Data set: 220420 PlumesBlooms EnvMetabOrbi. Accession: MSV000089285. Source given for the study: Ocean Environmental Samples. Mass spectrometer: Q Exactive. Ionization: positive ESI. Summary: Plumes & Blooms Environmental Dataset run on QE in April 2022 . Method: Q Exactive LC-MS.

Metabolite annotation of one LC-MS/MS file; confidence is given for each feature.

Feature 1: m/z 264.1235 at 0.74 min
111.044 : 1 <C6H7O2+>;
128.071 : 1 <C6H10NO2+>;
144.066 : 3 <C6H10NO3+>;
160.112 : 1 <C11H14N+>;
164.921 : 3;
202.123 : 2 <C13H16NO+ (CH2O3 lost)>;
204.102 : 1 <C12H14NO2+ (C2H4O2 lost)>;
218.118 : 4 <C13H16NO2+ (CH2O2 lost)>;
220.133 : 2 <C13H18NO2+ (CO2 lost)>;
228.104 : 1;
246.113 : 10 <C14H16NO3+ (H2O lost)>;
246.153 : 2;
247.108 : 1;
264.124 : 100 <precursor>
-> Composition C14H18NO4+; not identified further. Confidence 1.00.

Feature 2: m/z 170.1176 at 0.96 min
82.065 : 2;
83.049 : 4;
84.045 : 2;
96.081 : 2;
110.060 : 6 <C6H8NO+ (C3H8O lost)>;
110.097 : 4 <C7H12N+ (C2H4O2 lost)>;
111.044 : 7 <C6H7O2+ (C3H9N lost)>;
124.076 : 2;
124.112 : 13 <C8H14N+ (CH2O2 lost)>;
128.071 : 12 <C6H10NO2+ (C3H6 lost)>;
138.091 : 11 <C8H12NO+ (CH4O lost)>;
152.071 : 7;
152.107 : 98 <C9H14NO+ (H2O lost)>;
170.118 : 100 <precursor>
-> C9H16NO2+; most likely C9H15NO2 as [M+H]+. No structure assigned. Confidence 0.88.

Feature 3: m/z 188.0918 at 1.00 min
82.065 : 3;
83.049 : 8 <C5H7O+>;
84.045 : 94 <C4H6NO+>;
85.029 : 16 <C4H5O2+>;
86.060 : 4;
98.060 : 3;
110.060 : 4 <C6H8NO+ (C2H6O3 lost)>;
111.044 : 16 <C6H7O2+ (C2H7NO2 lost)>;
126.055 : 100 <C6H8NO2+ (C2H6O2 lost)>;
128.071 : 24 <C6H10NO2+ (C2H4O2 lost)>;
129.055 : 5 <C6H9O3+ (C2H5NO lost)>;
146.081 : 6 <C6H12NO3+ (C2H2O lost)>;
170.081 : 9 <C8H12NO3+ (H2O lost)>;
188.091 : 10 <precursor>
-> Composition C8H14NO4+; not identified further. Possibly formed in the source. Confidence 1.00.

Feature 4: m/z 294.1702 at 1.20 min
84.081 : 3 <C5H10N+>;
120.081 : 11 <C8H10N+>;
130.050 : 4 <C5H8NO3+>;
138.055 : 2 <C7H8NO2+>;
147.077 : 9;
161.096 : 5 <C11H13O+>;
166.123 : 2 <C10H16NO+>;
168.065 : 2 <C8H10NO3+>;
203.107 : 4 <C13H15O2+ (C3H9NO2 lost)>;
221.118 : 12 <C13H17O3+ (C3H7NO lost)>;
249.124 : 2;
276.126 : 3;
277.119 : 4;
294.171 : 100 <precursor>
-> Composition C16H24NO4+; not identified further. Confidence 0.95.

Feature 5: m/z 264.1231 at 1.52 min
85.029 : 3 <C4H5O2+>;
111.044 : 3 <C6H7O2+>;
127.039 : 8 <C6H7O3+>;
128.071 : 2 <C6H10NO2+>;
137.024 : 2 <C7H5O3+>;
140.071 : 2 <C7H10NO2+>;
142.087 : 4 <C7H12NO2+>;
169.050 : 3 <C8H9O4+ (C6H9N lost)>;
214.107 : 2 <C10H16NO4+ (C4H2 lost)>;
218.117 : 4 <C13H16NO2+ (CH2O2 lost)>;
220.133 : 3 <C13H18NO2+ (CO2 lost)>;
228.123 : 2;
246.112 : 10 <C14H16NO3+ (H2O lost)>;
264.124 : 100 <precursor>
-> Composition C14H18NO4+; not identified further. Confidence 0.99.

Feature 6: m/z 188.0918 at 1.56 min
82.029 : 5 <C4H4NO+>;
83.049 : 4;
84.045 : 32 <C4H6NO+>;
86.060 : 16 <C4H8NO+>;
96.044 : 12 <C5H6NO+ (C3H8O3 lost)>;
111.044 : 9 <C6H7O2+ (C2H7NO2 lost)>;
114.055 : 40 <C5H8NO2+ (C3H6O2 lost)>;
126.055 : 39 <C6H8NO2+ (C2H6O2 lost)>;
128.071 : 100 <C6H10NO2+ (C2H4O2 lost)>;
142.086 : 5 <C7H12NO2+ (CH2O2 lost)>;
146.081 : 79 <C6H12NO3+ (C2H2O lost)>;
156.066 : 43 <C7H10NO3+ (CH4O lost)>;
170.081 : 10 <C8H12NO3+ (H2O lost)>;
188.092 : 14 <precursor>
-> Composition C8H14NO4+; not identified further. Likely class: Organooxygen compounds. Confidence 1.00.

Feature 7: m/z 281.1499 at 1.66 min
122.071 : 2;
123.079 : 4;
136.076 : 2 <C8H10NO+>;
191.118 : 2 <C11H15N2O+ (C3H6O3 lost)>;
219.113 : 2 <C12H15N2O2+ (C2H6O2 lost)>;
235.109 : 3;
236.092 : 2 <C12H14NO4+ (C2H7N lost)>;
237.124 : 2 <C12H17N2O3+ (C2H4O lost)>;
245.094 : 2;
245.129 : 20 <C14H17N2O2+ (2 H2O lost)>;
263.104 : 7;
263.139 : 24 <C14H19N2O3+ (H2O lost)>;
264.121 : 2;
281.151 : 100 <precursor>
-> Composition C14H21N2O4+; not identified further. Confidence 0.99.
Structure candidates for C14H20N2O4 [M+H]+, most likely first: NCCCC(NC(Cc1ccccc1)C(=O)O)C(=O)O 15% | 2,5-bis(propylamino)terephthalic acid, CCCNc1cc(C(=O)O)c(NCCC)cc1C(=O)O 9% | not listed 76%

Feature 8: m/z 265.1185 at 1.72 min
173.108 : 3 <C11H13N2+ (C2H4O4 lost)>;
174.116 : 3;
188.093 : 3;
191.118 : 5 <C11H15N2O+ (C2H2O3 lost)>;
201.103 : 2 <C12H13N2O+ (CH2O2 + H2O lost)>;
203.118 : 4 <C12H15N2O+ (CH2O3 lost)>;
219.113 : 12 <C12H15N2O2+ (CH2O2 lost)>;
221.128 : 3 <C12H17N2O2+ (CO2 lost)>;
229.097 : 4 <C13H13N2O2+ (2 H2O lost)>;
237.124 : 3 <C12H17N2O3+ (CO lost)>;
247.108 : 27 <C13H15N2O3+ (H2O lost)>;
247.144 : 3;
248.092 : 2 <C13H14NO4+ (NH3 lost)>;
265.119 : 100 <precursor>
-> Composition C13H17N2O4+; not identified further. Confidence 1.00.

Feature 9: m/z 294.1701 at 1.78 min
88.076 : 2 <C4H10NO+>;
111.044 : 1 <C6H7O2+>;
113.060 : 1 <C6H9O2+>;
120.081 : 1 <C8H10N+>;
161.096 : 3 <C11H13O+>;
165.055 : 1 <C9H9O3+>;
203.107 : 2 <C13H15O2+ (C3H9NO2 lost)>;
221.118 : 6 <C13H17O3+ (C3H7NO lost)>;
241.107 : 1;
276.083 : 2;
276.121 : 2;
276.160 : 2 <C16H22NO3+ (H2O lost)>;
277.119 : 3;
294.171 : 100 <precursor>
-> Composition C16H24NO4+; not identified further. Confidence 0.93.

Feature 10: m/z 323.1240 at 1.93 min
233.129 : 3 <C13H17N2O2+ (C2H2O4 lost)>;
243.113 : 4 <C14H15N2O2+ (CH4O4 lost)>;
259.108 : 4 <C14H15N2O3+ (CH2O2 + H2O lost)>;
261.123 : 11 <C14H17N2O3+ (CH2O3 lost)>;
263.103 : 4 <C13H15N2O4+ (C2H4O2 lost)>;
277.118 : 7 <C14H17N2O4+ (CH2O2 lost)>;
279.135 : 3 <C14H19N2O4+ (CO2 lost)>;
287.103 : 8 <C15H15N2O4+ (2 H2O lost)>;
291.098 : 4 <C14H15N2O5+ (CH4O lost)>;
305.114 : 27 <C15H17N2O5+ (H2O lost)>;
305.150 : 8;
306.095 : 5;
306.142 : 3;
323.124 : 100 <precursor>
-> Composition C15H19N2O6+; not identified further. Confidence 0.99.

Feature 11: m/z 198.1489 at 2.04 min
84.081 : 3 <C5H10N+>;
124.076 : 3 <C7H10NO+ (C4H10O lost)>;
138.091 : 5 <C8H12NO+ (C3H8O lost)>;
138.128 : 8 <C9H16N+ (C2H4O2 lost)>;
152.071 : 4;
152.144 : 3 <C10H18N+ (CH2O2 lost)>;
166.087 : 8;
166.123 : 5 <C10H16NO+ (CH4O lost)>;
170.081 : 3;
180.029 : 2;
180.066 : 6;
180.101 : 5;
180.138 : 12 <C11H18NO+ (H2O lost)>;
198.149 : 100 <precursor>
-> Composition C11H20NO2+; not identified further. Confidence 0.97.

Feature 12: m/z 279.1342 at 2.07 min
116.071 : 11 <C5H10NO2+>;
136.076 : 12 <C8H10NO+>;
149.024 : 10 <C8H5O3+>;
163.087 : 3 <C9H11N2O+>;
217.134 : 3 <C13H17N2O+ (CH2O3 lost)>;
233.129 : 5 <C13H17N2O2+ (CH2O2 lost)>;
234.113 : 2 <C13H16NO3+ (CH3NO lost)>;
235.144 : 3 <C13H19N2O2+ (CO2 lost)>;
243.113 : 4 <C14H15N2O2+ (2 H2O lost)>;
247.107 : 5 <C13H15N2O3+ (CH4O lost)>;
261.090 : 4;
261.124 : 22 <C14H17N2O3+ (H2O lost)>;
262.107 : 5 <C14H16NO4+ (NH3 lost)>;
279.135 : 100 <precursor>
-> Composition C14H19N2O4+; not identified further. Confidence 0.99.
